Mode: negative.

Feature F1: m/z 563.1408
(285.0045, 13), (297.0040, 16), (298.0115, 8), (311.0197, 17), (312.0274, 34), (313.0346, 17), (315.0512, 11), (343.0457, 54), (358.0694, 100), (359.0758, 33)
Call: Likely formula C26H28O14 ([M-H]-, ion C26H27O14-). Collision energy 27.5.
Fragment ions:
m/z 358.0694 C18H14O8-•
m/z 343.0457 C17H11O8-
m/z 315.0512 C16H11O7-
m/z 313.0346 C16H9O7-

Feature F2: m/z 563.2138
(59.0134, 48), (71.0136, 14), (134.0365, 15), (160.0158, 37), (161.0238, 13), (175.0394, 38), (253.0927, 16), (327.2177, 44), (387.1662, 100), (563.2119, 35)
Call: Ion formula C28H35O12-; adduct and structure open. Collision energy 27.5.
Fragment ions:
m/z 563.2119 C28H35O12- precursor
m/z 387.1662 C18H27O9- loss of C10H8O3
m/z 253.0927 C9H17O8-
m/z 175.0394 C10H7O3-
m/z 161.0238 C9H5O3-
m/z 134.0365 C8H6O2-•
m/z 71.0136 C3H3O2-
m/z 59.0134 C2H3O2-

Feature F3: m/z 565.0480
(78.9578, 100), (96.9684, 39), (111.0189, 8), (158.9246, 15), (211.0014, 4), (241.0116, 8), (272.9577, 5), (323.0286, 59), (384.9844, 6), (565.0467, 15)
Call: Putatively Uridine diphosphate glucose (C15H24N2O17P2, [M-H]-): O=c1ccn(C2OC(COP(=O)(O)OP(=O)(O)OC3OC(CO)C(O)C(O)C3O)C(O)C2O)c(=O)[nH]1 No standard was run, so an isomer is possible. Collision energy 27.5.
Fragment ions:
m/z 565.0467 C15H23N2O17P2- precursor
m/z 384.9844 C9H11N2O11P2- loss of C6H12O6
m/z 323.0286 C9H12N2O9P-
m/z 241.0116 C6H10O8P-
m/z 211.0014 C5H8O7P-

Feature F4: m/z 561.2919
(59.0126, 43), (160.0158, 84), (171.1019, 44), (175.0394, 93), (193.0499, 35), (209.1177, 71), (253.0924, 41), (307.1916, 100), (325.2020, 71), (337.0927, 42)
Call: Ion formula C27H45O12-; adduct and structure open. Collision energy 27.5.
Fragment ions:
m/z 325.2020 C18H29O5-
m/z 307.1916 C18H27O4-
m/z 253.0924 C9H17O8-
m/z 209.1177 C12H17O3-
m/z 193.0499 C10H9O4-
m/z 175.0394 C10H7O3-
m/z 171.1019 C9H15O3-

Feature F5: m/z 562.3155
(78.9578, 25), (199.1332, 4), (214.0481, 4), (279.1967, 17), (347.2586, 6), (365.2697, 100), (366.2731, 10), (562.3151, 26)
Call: Likely formula C27H50NO9P ([M-H]-, ion C27H49NO9P-). Likely class: Glycerophospholipids. Collision energy 27.5.
Fragment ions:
m/z 562.3151 C27H49NO9P- precursor
m/z 365.2697 C22H37O4- loss of C5H12NO5P
m/z 347.2586 C22H35O3-
m/z 279.1967 C17H27O3-
m/z 214.0481 C5H13NO6P-
m/z 199.1332 C11H19O3-

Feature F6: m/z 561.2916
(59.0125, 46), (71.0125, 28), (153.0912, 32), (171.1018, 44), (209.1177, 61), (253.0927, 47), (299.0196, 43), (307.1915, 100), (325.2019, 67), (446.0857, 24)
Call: Likely formula C27H46O12 ([M-H]-, ion C27H45O12-). Collision energy 27.5.
Fragment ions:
m/z 325.2019 C18H29O5-
m/z 307.1915 C18H27O4-
m/z 253.0927 C9H17O8-
m/z 209.1177 C12H17O3-
m/z 171.1018 C9H15O3-
m/z 153.0912 C9H13O2-

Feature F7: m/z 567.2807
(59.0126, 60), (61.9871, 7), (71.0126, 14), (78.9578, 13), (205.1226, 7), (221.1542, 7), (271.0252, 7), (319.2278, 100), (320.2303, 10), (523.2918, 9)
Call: Likely formula C29H44O11 ([M-H]-, ion C29H43O11-). Collision energy 27.5.
Fragment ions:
m/z 523.2918 C28H43O9- loss of CO2
m/z 319.2278 C20H31O3-
m/z 221.1542 C14H21O2-
m/z 205.1226 C13H17O2-
Structure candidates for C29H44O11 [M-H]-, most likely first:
C=CC(C)(O)CCC1C(=C)CCC2C(C)(C(=O)OC3OC(COC(=O)CC(=O)O)C(O)C(O)C3O)CCCC12C (in silico): 0.10
not listed: 0.90

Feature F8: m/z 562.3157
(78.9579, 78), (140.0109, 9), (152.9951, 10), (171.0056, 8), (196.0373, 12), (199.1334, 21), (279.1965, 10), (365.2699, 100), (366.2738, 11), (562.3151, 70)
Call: Likely formula C27H50NO9P ([M-H]-, ion C27H49NO9P-). Likely class: Glycerophospholipids. Collision energy 27.5.
Fragment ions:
m/z 562.3151 C27H49NO9P- precursor
m/z 365.2699 C22H37O4- loss of C5H12NO5P
m/z 279.1965 C17H27O3-
m/z 199.1334 C11H19O3-
m/z 196.0373 C5H11NO5P-
m/z 171.0056 C3H8O6P-
m/z 152.9951 C3H6O5P-
m/z 140.0109 C2H7NO4P-

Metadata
Study organism: Albizia julibrissin
Mass spectrometer: Q Exactive
Dataset: Reference metabolome of Albizia julibrissin, several tissues, redundant spectra removed
